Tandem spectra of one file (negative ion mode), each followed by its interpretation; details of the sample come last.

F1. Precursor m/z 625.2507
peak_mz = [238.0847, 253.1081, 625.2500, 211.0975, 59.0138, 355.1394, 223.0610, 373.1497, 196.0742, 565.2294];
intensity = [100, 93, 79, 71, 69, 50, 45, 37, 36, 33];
assignment = ["C12H14O5-•", "C13H17O5-", "C30H41O14- precursor", "C11H15O4-", "C2H3O2-", "C17H23O8-", "C11H11O5-", "", "C10H12O4-•", "C28H37O12- (loss of C2H4O2)"]
Call: Ion formula C30H41O14-; adduct and structure open. CE 27.5.

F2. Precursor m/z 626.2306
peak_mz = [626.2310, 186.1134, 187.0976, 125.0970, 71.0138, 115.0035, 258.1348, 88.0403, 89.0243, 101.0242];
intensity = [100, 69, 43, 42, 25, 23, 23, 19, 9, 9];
assignment = ["C25H40NO17- precursor", "C9H16NO3-", "C9H15O4-", "C8H13O-", "C3H3O2-", "C4H3O4-", "C12H20NO5-", "C3H6NO2-", "C3H5O3-", "C4H5O3-"]
Call: Ion formula probably C25H40NO17-. CE 27.5.

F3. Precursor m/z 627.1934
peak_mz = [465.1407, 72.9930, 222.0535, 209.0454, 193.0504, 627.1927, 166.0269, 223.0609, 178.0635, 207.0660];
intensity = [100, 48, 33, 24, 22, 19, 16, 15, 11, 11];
assignment = ["C22H25O11- (loss of C6H10O5)", "C2HO3-", "C11H10O5-•", "C10H9O5-", "C10H9O4-", "C28H35O16- precursor", "C8H6O4-•", "C11H11O5-", "C10H10O3-•", "C11H11O4-"]
Call: C28H35O16-; most likely C28H36O16 as [M-H]-. No structure assigned. CE 27.5.

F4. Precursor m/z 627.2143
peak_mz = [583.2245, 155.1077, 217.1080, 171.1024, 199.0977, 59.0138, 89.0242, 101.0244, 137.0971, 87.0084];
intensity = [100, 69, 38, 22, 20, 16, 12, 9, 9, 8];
assignment = ["C24H39O16- (loss of CO2)", "C9H15O2-", "C10H17O5-", "C9H15O3-", "C10H15O4-", "C2H3O2-", "C3H5O3-", "C4H5O3-", "C9H13O-", "C3H3O3-"]
Call: The ion is best explained as C25H39O18-. CE 27.5.

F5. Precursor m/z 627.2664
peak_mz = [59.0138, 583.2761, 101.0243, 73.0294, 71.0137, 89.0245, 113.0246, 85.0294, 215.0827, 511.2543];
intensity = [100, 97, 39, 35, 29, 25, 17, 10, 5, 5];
assignment = ["C2H3O2-", "C29H43O12- (loss of CO2)", "C4H5O3-", "C3H5O2-", "C3H3O2-", "C3H5O3-", "C5H5O3-", "C4H5O2-", "", "C26H39O10- (loss of C4H4O4)"]
Call: Ion formula C30H43O14-; adduct and structure open. CE 27.5.
Possible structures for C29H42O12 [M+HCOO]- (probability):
CC12CCC3C(CCC4(O)CC(OC5OC(CO)C(O)C(O)C5O)CCC34C=O)C1(O)CC(O)C2C1=CC(=O)OC1 0.17
other 0.83

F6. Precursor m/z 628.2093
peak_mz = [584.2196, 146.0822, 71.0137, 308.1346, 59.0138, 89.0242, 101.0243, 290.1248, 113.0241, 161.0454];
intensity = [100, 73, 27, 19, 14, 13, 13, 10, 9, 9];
assignment = ["C23H38NO16- (loss of CO2)", "C6H12NO3-", "C3H3O2-", "C12H22NO8-", "C2H3O2-", "C3H5O3-", "C4H5O3-", "C12H20NO7-", "C5H5O3-", "C6H9O5-"]
Call: Formula only (level 4): ion C24H38NO18-; adduct uncertain. CE 27.5.

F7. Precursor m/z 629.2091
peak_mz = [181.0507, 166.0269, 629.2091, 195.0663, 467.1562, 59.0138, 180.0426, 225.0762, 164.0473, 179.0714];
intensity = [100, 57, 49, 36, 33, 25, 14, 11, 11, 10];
assignment = ["C9H9O4-", "C8H6O4-•", "C28H37O16- precursor", "C10H11O4-", "C22H27O11- (loss of C6H10O5)", "C2H3O2-", "C9H8O4-•", "", "C9H8O3-•", "C10H11O3-"]
Call: C28H37O16-; most likely C28H38O16 as [M-H]-. No structure assigned. CE 27.5.

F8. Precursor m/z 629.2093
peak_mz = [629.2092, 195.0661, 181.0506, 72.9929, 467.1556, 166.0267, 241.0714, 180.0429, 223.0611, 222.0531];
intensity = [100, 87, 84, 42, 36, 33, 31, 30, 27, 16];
assignment = ["C28H37O16- precursor", "C10H11O4-", "C9H9O4-", "C2HO3-", "C22H27O11- (loss of C6H10O5)", "C8H6O4-•", "C11H13O6-", "C9H8O4-•", "C11H11O5-", "C11H10O5-•"]
Call: C28H37O16-; most likely C28H38O16 as [M-H]-. No structure assigned. CE 27.5.

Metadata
Organism listed for the study: Selaginella moellendorffii
MS platform: Q Exactive
Data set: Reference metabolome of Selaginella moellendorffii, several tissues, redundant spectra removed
